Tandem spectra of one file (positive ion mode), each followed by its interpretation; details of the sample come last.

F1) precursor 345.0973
strong (>30%): 312.063 [C17H12O6+•] 315.050 [C16H11O7+ (loss of C2H6)] 345.097 [C18H17O7+ (precursor)]
medium (5-30%): 213.040 [C9H9O6+] 240.079 313.067 316.054 330.073 [C17H14O7+•]
weak (<5%): 133.065 [C9H9O+] 182.993 197.059 228.079 284.068 287.056 [C15H11O6+ (loss of C3H6O)]
Annotation: Level 3: C18H16O7 | [M+H]+ | Nevadensin or isomer | COc1ccc(-c2cc(=O)c3c(O)c(OC)c(O)c(OC)c3o2)cc1. (Flavonoids). Retention time: 5.8 min.

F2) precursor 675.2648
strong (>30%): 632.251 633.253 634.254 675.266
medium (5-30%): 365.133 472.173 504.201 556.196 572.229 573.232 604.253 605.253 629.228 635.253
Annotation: No confident match or formula. Retention time: 5.9 min.

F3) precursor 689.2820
strong (>30%): 689.282 [C36H44ClF2N2O7+ (precursor)]
medium (5-30%): 657.254 [C35H40ClF2N2O6+ (loss of CH4O)] 658.264 [C35H41ClF2N2O6+•] 659.270 671.273 [C36H42ClF2N2O6+ (loss of H2O)] 672.277 [C36H43ClF2N2O6+•]
weak (<5%): 498.193 [C27H29FNO7+] 557.190 558.199 602.029 630.229 [C33H37ClF2N2O6+•] 660.261 674.275
Annotation: Ion C36H44ClF2N2O7+; neutral C36H43ClF2N2O7, RDBE 15; structure open. Retention time: 6.2 min.

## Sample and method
Source given for the study: food metagenome
Mass spectrometer: maXis
Setting: solid material, frozen
Material: Marjoram
Extract: ethanol-water (19:1)
Method: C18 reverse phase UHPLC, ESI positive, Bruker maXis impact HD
Food category: food_source_plant
Title: GFOP - Food - Beverage - Data set 1
